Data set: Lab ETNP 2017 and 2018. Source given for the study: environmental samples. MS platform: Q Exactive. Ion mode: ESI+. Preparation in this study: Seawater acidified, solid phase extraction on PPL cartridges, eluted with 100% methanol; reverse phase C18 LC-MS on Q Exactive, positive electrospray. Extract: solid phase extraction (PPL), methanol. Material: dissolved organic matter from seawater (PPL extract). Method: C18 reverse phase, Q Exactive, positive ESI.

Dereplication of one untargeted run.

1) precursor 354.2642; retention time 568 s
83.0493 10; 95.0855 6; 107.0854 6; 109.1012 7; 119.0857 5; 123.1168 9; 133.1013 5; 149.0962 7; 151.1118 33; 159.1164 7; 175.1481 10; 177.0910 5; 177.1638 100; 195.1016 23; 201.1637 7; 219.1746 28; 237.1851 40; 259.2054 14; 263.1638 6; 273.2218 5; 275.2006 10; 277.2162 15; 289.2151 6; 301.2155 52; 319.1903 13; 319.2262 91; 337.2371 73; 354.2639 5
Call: Likely formula C20H32O4 ([M+NH4]+, ion C20H36NO4+). Estimated probability 0.96.
Annotated peaks: m/z 354.2639 C20H36NO4+ (precursor) | m/z 337.2371 C20H33O4+ (loss of NH3) | m/z 319.2262 C20H31O3+ (loss of H2O + NH3) | m/z 301.2155 C20H29O2+ (loss of 2 H2O + NH3) | m/z 289.2151 C19H29O2+ (loss of CH7NO2) | m/z 277.2162 C18H29O2+ (loss of C2H7NO2) | m/z 275.2006 C18H27O2+ (loss of C2H9NO2) | m/z 273.2218 C19H29O+ (loss of CH7NO3) | m/z 259.2054 C18H27O+ (loss of C2H9NO3) | m/z 237.1851 C15H25O2+ | m/z 219.1746 C15H23O+ | m/z 195.1016 C11H15O3+ | m/z 177.1638 C13H21+ | m/z 177.0910 C11H13O2+ | m/z 175.1481 C13H19+ | m/z 151.1118 C10H15O+ | m/z 149.0962 C10H13O+ | m/z 123.1168 C9H15+ | m/z 119.0857 C9H11+ | m/z 109.1012 C8H13+ | m/z 107.0854 C8H11+ | m/z 95.0855 C7H11+ | m/z 83.0493 C5H7O+

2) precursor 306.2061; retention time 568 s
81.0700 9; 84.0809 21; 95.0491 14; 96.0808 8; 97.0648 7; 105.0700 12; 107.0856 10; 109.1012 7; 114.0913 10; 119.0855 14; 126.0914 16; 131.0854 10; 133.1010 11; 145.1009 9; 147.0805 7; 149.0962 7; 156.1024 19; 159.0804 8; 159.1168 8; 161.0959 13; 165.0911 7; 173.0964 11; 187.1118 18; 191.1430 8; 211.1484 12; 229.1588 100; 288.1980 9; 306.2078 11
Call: The ion is C18H28NO3+. Estimated probability 1.00.
Annotated peaks: m/z 306.2078 C18H28NO3+ (precursor) | m/z 229.1588 C16H21O+ (loss of C2H7NO2) | m/z 211.1484 C16H19+ (loss of C2H9NO3) | m/z 191.1430 C13H19O+ | m/z 187.1118 C13H15O+ | m/z 173.0964 C12H13O+ | m/z 165.0911 C10H13O2+ | m/z 161.0959 C11H13O+ | m/z 159.0804 C11H11O+ | m/z 156.1024 C8H14NO2+ | m/z 149.0962 C10H13O+ | m/z 147.0805 C10H11O+ | m/z 131.0854 C10H11+ | m/z 126.0914 C7H12NO+ | m/z 119.0855 C9H11+ | m/z 114.0913 C6H12NO+ | m/z 109.1012 C8H13+ | m/z 107.0856 C8H11+ | m/z 105.0700 C8H9+ | m/z 97.0648 C6H9O+ | m/z 96.0808 C6H10N+ | m/z 95.0491 C6H7O+ | m/z 84.0809 C5H10N+ | m/z 81.0700 C6H9+

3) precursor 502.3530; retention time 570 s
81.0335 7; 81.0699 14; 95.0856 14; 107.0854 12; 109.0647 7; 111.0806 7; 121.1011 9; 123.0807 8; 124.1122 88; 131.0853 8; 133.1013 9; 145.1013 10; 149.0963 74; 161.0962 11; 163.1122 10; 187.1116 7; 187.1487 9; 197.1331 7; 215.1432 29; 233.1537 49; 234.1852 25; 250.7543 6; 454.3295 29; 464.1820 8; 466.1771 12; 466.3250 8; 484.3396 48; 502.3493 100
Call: Not annotated.

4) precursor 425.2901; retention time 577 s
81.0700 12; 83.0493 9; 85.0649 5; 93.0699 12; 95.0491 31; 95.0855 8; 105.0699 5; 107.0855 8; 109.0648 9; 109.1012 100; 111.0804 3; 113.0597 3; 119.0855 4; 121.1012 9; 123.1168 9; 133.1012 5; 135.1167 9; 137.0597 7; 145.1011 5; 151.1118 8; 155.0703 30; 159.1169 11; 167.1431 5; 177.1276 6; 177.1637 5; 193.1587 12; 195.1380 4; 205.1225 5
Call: The ion is C24H41O6+. Estimated probability 1.00.
Annotated peaks: m/z 205.1225 C13H17O2+ | m/z 195.1380 C12H19O2+ | m/z 193.1587 C13H21O+ | m/z 177.1637 C13H21+ | m/z 177.1276 C12H17O+ | m/z 167.1431 C11H19O+ | m/z 155.0703 C8H11O3+ | m/z 151.1118 C10H15O+ | m/z 137.0597 C8H9O2+ | m/z 135.1167 C10H15+ | m/z 123.1168 C9H15+ | m/z 119.0855 C9H11+ | m/z 109.1012 C8H13+ | m/z 109.0648 C7H9O+ | m/z 107.0855 C8H11+ | m/z 105.0699 C8H9+ | m/z 95.0855 C7H11+ | m/z 95.0491 C6H7O+ | m/z 93.0699 C7H9+ | m/z 85.0649 C5H9O+ | m/z 83.0493 C5H7O+ | m/z 81.0700 C6H9+

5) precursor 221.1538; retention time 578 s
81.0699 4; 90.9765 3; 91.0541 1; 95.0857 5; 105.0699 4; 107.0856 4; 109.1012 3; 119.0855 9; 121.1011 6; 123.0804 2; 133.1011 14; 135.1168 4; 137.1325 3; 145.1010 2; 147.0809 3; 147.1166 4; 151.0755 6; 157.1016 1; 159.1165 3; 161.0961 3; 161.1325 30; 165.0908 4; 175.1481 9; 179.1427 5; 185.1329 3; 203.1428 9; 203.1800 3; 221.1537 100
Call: The ion is C14H21O2+. Estimated probability 1.00.
Annotated peaks: m/z 221.1537 C14H21O2+ (precursor) | m/z 203.1428 C14H19O+ (loss of H2O) | m/z 185.1329 C14H17+ (loss of 2 H2O) | m/z 179.1427 C12H19O+ (loss of C2H2O) | m/z 175.1481 C13H19+ (loss of CH2O2) | m/z 165.0908 C10H13O2+ (loss of C4H8) | m/z 161.1325 C12H17+ (loss of C2H4O2) | m/z 161.0961 C11H13O+ (loss of C3H8O) | m/z 157.1016 C12H13+ (loss of C2H8O2) | m/z 151.0755 C9H11O2+ (loss of C5H10) | m/z 147.1166 C11H15+ (loss of C3H6O2) | m/z 147.0809 C10H11O+ (loss of C4H10O) | m/z 137.1325 C10H17+ (loss of C4H4O2) | m/z 135.1168 C10H15+ (loss of C4H6O2) | m/z 123.0804 C8H11O+ (loss of C6H10O) | m/z 119.0855 C9H11+ | m/z 109.1012 C8H13+ | m/z 107.0856 C8H11+ | m/z 105.0699 C8H9+ | m/z 95.0857 C7H11+ | m/z 91.0541 C7H7+ | m/z 81.0699 C6H9+

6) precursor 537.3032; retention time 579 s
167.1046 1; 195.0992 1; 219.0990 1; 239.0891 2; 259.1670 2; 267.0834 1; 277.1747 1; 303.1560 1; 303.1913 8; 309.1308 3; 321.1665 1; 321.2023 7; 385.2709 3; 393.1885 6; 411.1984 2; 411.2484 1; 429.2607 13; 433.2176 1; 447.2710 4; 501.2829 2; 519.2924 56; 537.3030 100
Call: Likely formula C27H46O9 ([M+Na]+, ion C27H46NaO9+). Estimated probability 0.99.
Annotated peaks: m/z 537.3030 C27H46NaO9+ (precursor) | m/z 519.2924 C27H44NaO8+ (loss of H2O) | m/z 447.2710 C24H40NaO6+ (loss of C3H6O3) | m/z 429.2607 C24H38NaO5+ | m/z 393.1885 C19H30NaO7+ | m/z 385.2709 C23H38NaO3+ | m/z 321.2023 C17H30NaO4+ | m/z 309.1308 C14H22NaO6+ | m/z 259.1670 C15H24NaO2+

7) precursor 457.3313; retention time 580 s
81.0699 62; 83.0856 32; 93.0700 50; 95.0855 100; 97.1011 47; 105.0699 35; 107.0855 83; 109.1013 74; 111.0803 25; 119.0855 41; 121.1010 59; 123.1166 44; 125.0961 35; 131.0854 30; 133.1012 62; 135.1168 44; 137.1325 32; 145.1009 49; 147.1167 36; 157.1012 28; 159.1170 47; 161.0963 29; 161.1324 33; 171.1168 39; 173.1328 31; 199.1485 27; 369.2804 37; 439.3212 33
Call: The ion is C29H45O4+. Estimated probability 0.99.
Annotated peaks: m/z 439.3212 C29H43O3+ (loss of H2O) | m/z 369.2804 C25H37O2+ (loss of C4H8O2) | m/z 199.1485 C15H19+ | m/z 173.1328 C13H17+ | m/z 171.1168 C13H15+ | m/z 161.1324 C12H17+ | m/z 161.0963 C11H13O+ | m/z 157.1012 C12H13+ | m/z 147.1167 C11H15+ | m/z 137.1325 C10H17+ | m/z 135.1168 C10H15+ | m/z 131.0854 C10H11+ | m/z 125.0961 C8H13O+ | m/z 123.1166 C9H15+ | m/z 119.0855 C9H11+ | m/z 111.0803 C7H11O+ | m/z 109.1013 C8H13+ | m/z 107.0855 C8H11+ | m/z 105.0699 C8H9+ | m/z 97.1011 C7H13+ | m/z 95.0855 C7H11+ | m/z 93.0700 C7H9+ | m/z 83.0856 C6H11+ | m/z 81.0699 C6H9+

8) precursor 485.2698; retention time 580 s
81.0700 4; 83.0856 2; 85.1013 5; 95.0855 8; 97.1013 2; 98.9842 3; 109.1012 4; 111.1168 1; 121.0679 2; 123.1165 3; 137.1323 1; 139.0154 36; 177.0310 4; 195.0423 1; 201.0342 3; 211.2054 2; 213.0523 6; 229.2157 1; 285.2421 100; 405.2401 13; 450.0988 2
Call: No confident match or formula.

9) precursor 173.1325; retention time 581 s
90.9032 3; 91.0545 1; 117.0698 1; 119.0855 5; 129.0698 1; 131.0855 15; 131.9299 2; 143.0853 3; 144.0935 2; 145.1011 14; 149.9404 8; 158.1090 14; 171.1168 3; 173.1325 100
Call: The ion is C13H17+. Estimated probability 1.00.
Annotated peaks: m/z 173.1325 C13H17+ (precursor) | m/z 158.1090 C12H14+• | m/z 144.0935 C11H12+• | m/z 143.0853 C11H11+ (loss of C2H6) | m/z 131.0855 C10H11+ (loss of C3H6) | m/z 129.0698 C10H9+ (loss of C3H8) | m/z 119.0855 C9H11+ (loss of C4H6) | m/z 117.0698 C9H9+ (loss of C4H8) | m/z 91.0545 C7H7+ (loss of C6H10)

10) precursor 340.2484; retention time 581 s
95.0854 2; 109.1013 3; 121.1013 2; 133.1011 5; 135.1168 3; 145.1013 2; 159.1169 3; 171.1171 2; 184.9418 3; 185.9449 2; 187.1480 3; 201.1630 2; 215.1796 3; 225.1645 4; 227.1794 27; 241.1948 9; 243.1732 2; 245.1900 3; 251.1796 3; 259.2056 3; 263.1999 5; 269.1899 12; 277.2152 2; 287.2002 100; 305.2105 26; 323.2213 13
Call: Likely formula C19H30O4 ([M+NH4]+, ion C19H34NO4+). Estimated probability 0.94.
Annotated peaks: m/z 323.2213 C19H31O4+ (loss of NH3) | m/z 305.2105 C19H29O3+ (loss of H2O + NH3) | m/z 287.2002 C19H27O2+ (loss of 2 H2O + NH3) | m/z 269.1899 C19H25O+ (loss of H9NO3) | m/z 263.1999 C17H27O2+ (loss of C2H7NO2) | m/z 241.1948 C18H25+ (loss of CH9NO4) | m/z 227.1794 C17H23+

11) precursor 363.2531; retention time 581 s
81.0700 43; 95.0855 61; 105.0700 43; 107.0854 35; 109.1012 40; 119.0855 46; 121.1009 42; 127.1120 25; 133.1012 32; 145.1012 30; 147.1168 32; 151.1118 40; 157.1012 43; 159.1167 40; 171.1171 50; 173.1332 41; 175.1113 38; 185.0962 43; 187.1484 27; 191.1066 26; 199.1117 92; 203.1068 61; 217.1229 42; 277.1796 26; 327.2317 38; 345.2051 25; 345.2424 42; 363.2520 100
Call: The ion is C22H35O4+. Estimated probability 1.00.
Annotated peaks: m/z 363.2520 C22H35O4+ (precursor) | m/z 345.2424 C22H33O3+ (loss of H2O) | m/z 327.2317 C22H31O2+ (loss of 2 H2O) | m/z 277.1796 C17H25O3+ (loss of C5H10O) | m/z 217.1229 C14H17O2+ | m/z 203.1068 C13H15O2+ | m/z 199.1117 C14H15O+ | m/z 191.1066 C12H15O2+ | m/z 187.1484 C14H19+ | m/z 185.0962 C13H13O+ | m/z 175.1113 C12H15O+ | m/z 173.1332 C13H17+ | m/z 171.1171 C13H15+ | m/z 157.1012 C12H13+ | m/z 151.1118 C10H15O+ | m/z 147.1168 C11H15+ | m/z 127.1120 C8H15O+ | m/z 119.0855 C9H11+ | m/z 109.1012 C8H13+ | m/z 107.0854 C8H11+ | m/z 105.0700 C8H9+ | m/z 95.0855 C7H11+ | m/z 81.0700 C6H9+

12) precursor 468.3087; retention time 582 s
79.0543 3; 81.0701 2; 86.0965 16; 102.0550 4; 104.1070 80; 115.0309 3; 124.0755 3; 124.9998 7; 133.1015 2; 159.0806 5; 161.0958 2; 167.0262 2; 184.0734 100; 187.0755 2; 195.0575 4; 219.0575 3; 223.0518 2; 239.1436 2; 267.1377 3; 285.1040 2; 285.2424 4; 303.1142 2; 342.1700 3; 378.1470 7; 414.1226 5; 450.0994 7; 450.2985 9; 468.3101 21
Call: lysophosphatidylcholine; LPC 14:0; C22H46NO7P; [M+H]+. The spectrum gives chain length, not branching or attachment site.
Annotated peaks: m/z 468.3101 C22H47NO7P+ (precursor) | m/z 450.2985 C22H45NO6P+ (loss of H2O) | m/z 184.0734 C5H15NO4P+ | m/z 159.0806 C11H11O+ | m/z 124.9998 C2H6O4P+ | m/z 104.1070 C5H14NO+ | m/z 102.0550 C4H8NO2+ | m/z 86.0965 C5H12N+

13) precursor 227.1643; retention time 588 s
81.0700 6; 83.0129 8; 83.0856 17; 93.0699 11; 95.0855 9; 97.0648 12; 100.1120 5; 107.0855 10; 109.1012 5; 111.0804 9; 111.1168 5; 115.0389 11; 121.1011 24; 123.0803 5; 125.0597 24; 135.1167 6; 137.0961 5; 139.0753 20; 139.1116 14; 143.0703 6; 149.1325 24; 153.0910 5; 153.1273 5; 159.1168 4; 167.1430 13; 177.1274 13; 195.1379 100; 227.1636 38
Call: Likely formula C13H22O3 ([M+H]+, ion C13H23O3+). Estimated probability 0.93.
Annotated peaks: m/z 227.1636 C13H23O3+ (precursor) | m/z 195.1379 C12H19O2+ (loss of CH4O) | m/z 177.1274 C12H17O+ (loss of CH6O2) | m/z 167.1430 C11H19O+ (loss of C2H4O2) | m/z 153.1273 C10H17O+ (loss of C3H6O2) | m/z 153.0910 C9H13O2+ (loss of C4H10O) | m/z 149.1325 C11H17+ (loss of C2H6O3) | m/z 143.0703 C7H11O3+ (loss of C6H12) | m/z 139.1116 C9H15O+ (loss of C4H8O2) | m/z 139.0753 C8H11O2+ (loss of C5H12O) | m/z 137.0961 C9H13O+ (loss of C4H10O2) | m/z 135.1167 C10H15+ (loss of C3H8O3) | m/z 125.0597 C7H9O2+ | m/z 123.0803 C8H11O+ | m/z 115.0389 C5H7O3+ | m/z 111.1168 C8H15+ | m/z 111.0804 C7H11O+ | m/z 109.1012 C8H13+ | m/z 107.0855 C8H11+ | m/z 97.0648 C6H9O+ | m/z 95.0855 C7H11+ | m/z 93.0699 C7H9+ | m/z 83.0856 C6H11+ | m/z 83.0129 C4H3O2+ | m/z 81.0700 C6H9+

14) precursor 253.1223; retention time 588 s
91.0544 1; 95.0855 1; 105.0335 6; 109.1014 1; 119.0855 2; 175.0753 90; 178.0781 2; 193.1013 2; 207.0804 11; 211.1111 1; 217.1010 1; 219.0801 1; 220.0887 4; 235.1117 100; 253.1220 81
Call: Likely formula C17H16O2 ([M+H]+, ion C17H17O2+). Estimated probability 0.99.
Annotated peaks: m/z 253.1220 C17H17O2+ (precursor) | m/z 235.1117 C17H15O+ (loss of H2O) | m/z 207.0804 C15H11O+ (loss of C2H6O) | m/z 175.0753 C11H11O2+ (loss of C6H6) | m/z 105.0335 C7H5O+

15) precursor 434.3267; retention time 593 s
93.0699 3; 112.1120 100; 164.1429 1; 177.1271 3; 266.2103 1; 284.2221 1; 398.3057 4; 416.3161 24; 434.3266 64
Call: The ion is C26H44NO4+. Estimated probability 1.00.
Annotated peaks: m/z 434.3266 C26H44NO4+ (precursor) | m/z 416.3161 C26H42NO3+ (loss of H2O) | m/z 112.1120 C7H14N+

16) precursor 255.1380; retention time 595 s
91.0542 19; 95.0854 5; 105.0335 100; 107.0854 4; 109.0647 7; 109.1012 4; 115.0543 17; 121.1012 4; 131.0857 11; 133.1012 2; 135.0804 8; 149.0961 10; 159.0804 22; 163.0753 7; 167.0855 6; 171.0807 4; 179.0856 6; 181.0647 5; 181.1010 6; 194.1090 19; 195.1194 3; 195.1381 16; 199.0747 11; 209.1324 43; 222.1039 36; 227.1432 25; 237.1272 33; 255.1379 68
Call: The ion is C17H19O2+. Estimated probability 1.00.
Annotated peaks: m/z 255.1379 C17H19O2+ (precursor) | m/z 237.1272 C17H17O+ (loss of H2O) | m/z 227.1432 C16H19O+ (loss of CO) | m/z 222.1039 C16H14O+• | m/z 209.1324 C16H17+ (loss of CH2O2) | m/z 199.0747 C13H11O2+ (loss of C4H8) | m/z 194.1090 C15H14+• | m/z 181.1010 C14H13+ (loss of C3H6O2) | m/z 181.0647 C13H9O+ (loss of C4H10O) | m/z 179.0856 C14H11+ (loss of C3H8O2) | m/z 167.0855 C13H11+ (loss of C4H8O2) | m/z 163.0753 C10H11O2+ (loss of C7H8) | m/z 159.0804 C11H11O+ (loss of C6H8O) | m/z 149.0961 C10H13O+ | m/z 135.0804 C9H11O+ | m/z 131.0857 C10H11+ | m/z 115.0543 C9H7+ | m/z 109.0647 C7H9O+ | m/z 107.0854 C8H11+ | m/z 105.0335 C7H5O+ | m/z 95.0854 C7H11+ | m/z 91.0542 C7H7+

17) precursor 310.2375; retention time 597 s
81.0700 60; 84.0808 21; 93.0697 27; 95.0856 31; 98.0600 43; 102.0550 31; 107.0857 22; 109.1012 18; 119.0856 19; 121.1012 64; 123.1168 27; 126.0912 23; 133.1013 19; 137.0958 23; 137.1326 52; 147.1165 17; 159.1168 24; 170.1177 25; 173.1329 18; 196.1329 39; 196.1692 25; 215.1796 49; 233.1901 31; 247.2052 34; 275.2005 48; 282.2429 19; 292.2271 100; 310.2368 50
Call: The ion is C18H32NO3+. Estimated probability 0.91.
Annotated peaks: m/z 310.2368 C18H32NO3+ (precursor) | m/z 292.2271 C18H30NO2+ (loss of H2O) | m/z 282.2429 C17H32NO2+ (loss of CO) | m/z 275.2005 C18H27O2+ (loss of H2O + NH3) | m/z 247.2052 C17H27O+ (loss of CH5NO2) | m/z 233.1901 C16H25O+ (loss of C2H7NO2) | m/z 215.1796 C16H23+ (loss of C2H9NO3) | m/z 196.1692 C12H22NO+ | m/z 196.1329 C11H18NO2+ | m/z 170.1177 C9H16NO2+ | m/z 147.1165 C11H15+ | m/z 137.1326 C10H17+ | m/z 137.0958 C9H13O+ | m/z 126.0912 C7H12NO+ | m/z 123.1168 C9H15+ | m/z 119.0856 C9H11+ | m/z 109.1012 C8H13+ | m/z 107.0857 C8H11+ | m/z 102.0550 C4H8NO2+ | m/z 98.0600 C5H8NO+ | m/z 95.0856 C7H11+ | m/z 93.0697 C7H9+ | m/z 84.0808 C5H10N+ | m/z 81.0700 C6H9+

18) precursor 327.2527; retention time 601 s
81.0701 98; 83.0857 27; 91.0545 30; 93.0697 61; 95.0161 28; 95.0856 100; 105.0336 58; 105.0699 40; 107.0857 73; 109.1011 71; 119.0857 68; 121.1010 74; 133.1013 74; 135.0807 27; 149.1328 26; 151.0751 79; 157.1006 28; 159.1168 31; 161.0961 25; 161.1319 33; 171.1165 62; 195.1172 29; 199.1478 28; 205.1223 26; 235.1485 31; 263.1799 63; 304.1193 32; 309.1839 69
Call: Likely formula C19H34O4 ([M+H]+, ion C19H35O4+). Estimated probability 0.83.
Annotated peaks: m/z 171.1165 C13H15+ | m/z 161.1319 C12H17+ | m/z 161.0961 C11H13O+ | m/z 157.1006 C12H13+ | m/z 151.0751 C9H11O2+ | m/z 149.1328 C11H17+ | m/z 135.0807 C9H11O+ | m/z 119.0857 C9H11+ | m/z 109.1011 C8H13+ | m/z 107.0857 C8H11+ | m/z 105.0699 C8H9+ | m/z 105.0336 C7H5O+ | m/z 95.0856 C7H11+ | m/z 93.0697 C7H9+ | m/z 91.0545 C7H7+ | m/z 83.0857 C6H11+ | m/z 81.0701 C6H9+

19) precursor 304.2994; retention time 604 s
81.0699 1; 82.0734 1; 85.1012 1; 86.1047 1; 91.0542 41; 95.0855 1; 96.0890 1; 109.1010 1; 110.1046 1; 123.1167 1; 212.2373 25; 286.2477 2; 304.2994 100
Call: Benzododecinium, CCCCCCCCCCCC[N+](C)(C)Cc1ccccc1 or a close isomer (C21H38N, [M]+). Class: Benzene and substituted derivatives. Estimated probability 0.97.
Possible structures for C21H38N [M]+ (probability): Benzododecinium, CCCCCCCCCCCC[N+](C)(C)Cc1ccccc1, p=97% | something else, p=3%
Annotated peaks: m/z 304.2994 C21H38N+ (precursor) | m/z 212.2373 C14H30N+ (loss of C7H8) | m/z 91.0542 C7H7+

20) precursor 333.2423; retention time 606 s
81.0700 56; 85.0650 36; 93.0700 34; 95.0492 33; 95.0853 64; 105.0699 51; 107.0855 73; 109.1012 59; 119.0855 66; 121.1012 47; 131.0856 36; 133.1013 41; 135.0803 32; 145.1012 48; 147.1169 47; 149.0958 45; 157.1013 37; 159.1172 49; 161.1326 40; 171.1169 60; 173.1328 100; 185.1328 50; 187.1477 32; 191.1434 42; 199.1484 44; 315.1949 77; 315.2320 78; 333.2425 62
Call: The ion is C21H33O3+. Estimated probability 1.00.
Annotated peaks: m/z 333.2425 C21H33O3+ (precursor) | m/z 315.2320 C21H31O2+ (loss of H2O) | m/z 199.1484 C15H19+ | m/z 191.1434 C13H19O+ | m/z 187.1477 C14H19+ | m/z 185.1328 C14H17+ | m/z 173.1328 C13H17+ | m/z 171.1169 C13H15+ | m/z 161.1326 C12H17+ | m/z 157.1013 C12H13+ | m/z 149.0958 C10H13O+ | m/z 147.1169 C11H15+ | m/z 135.0803 C9H11O+ | m/z 131.0856 C10H11+ | m/z 119.0855 C9H11+ | m/z 109.1012 C8H13+ | m/z 107.0855 C8H11+ | m/z 105.0699 C8H9+ | m/z 95.0853 C7H11+ | m/z 95.0492 C6H7O+ | m/z 93.0700 C7H9+ | m/z 85.0650 C5H9O+ | m/z 81.0700 C6H9+

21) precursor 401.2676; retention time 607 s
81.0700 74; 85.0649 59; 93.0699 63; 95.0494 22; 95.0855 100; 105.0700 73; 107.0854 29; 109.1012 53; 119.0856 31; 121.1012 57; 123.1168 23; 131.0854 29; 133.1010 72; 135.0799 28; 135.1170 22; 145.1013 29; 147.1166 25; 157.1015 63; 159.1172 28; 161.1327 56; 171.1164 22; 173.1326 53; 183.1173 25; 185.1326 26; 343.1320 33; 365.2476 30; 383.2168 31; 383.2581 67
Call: No confident match or formula.

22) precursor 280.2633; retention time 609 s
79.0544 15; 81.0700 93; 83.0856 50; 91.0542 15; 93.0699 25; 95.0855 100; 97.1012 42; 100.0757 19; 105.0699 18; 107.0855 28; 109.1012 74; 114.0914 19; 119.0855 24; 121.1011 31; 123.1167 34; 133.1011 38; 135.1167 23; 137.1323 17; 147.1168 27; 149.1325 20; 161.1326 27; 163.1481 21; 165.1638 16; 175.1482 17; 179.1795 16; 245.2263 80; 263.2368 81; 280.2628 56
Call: The ion is C18H34NO+. Class: Fatty Acyls. Estimated probability 0.99.
Annotated peaks: m/z 280.2628 C18H34NO+ (precursor) | m/z 263.2368 C18H31O+ (loss of NH3) | m/z 245.2263 C18H29+ (loss of H2O + NH3) | m/z 179.1795 C13H23+ | m/z 165.1638 C12H21+ | m/z 163.1481 C12H19+ | m/z 149.1325 C11H17+ | m/z 147.1168 C11H15+ | m/z 137.1323 C10H17+ | m/z 135.1167 C10H15+ | m/z 123.1167 C9H15+ | m/z 119.0855 C9H11+ | m/z 114.0914 C6H12NO+ | m/z 109.1012 C8H13+ | m/z 107.0855 C8H11+ | m/z 105.0699 C8H9+ | m/z 100.0757 C5H10NO+ | m/z 97.1012 C7H13+ | m/z 95.0855 C7H11+ | m/z 93.0699 C7H9+ | m/z 91.0542 C7H7+ | m/z 83.0856 C6H11+ | m/z 81.0700 C6H9+ | m/z 79.0544 C6H7+
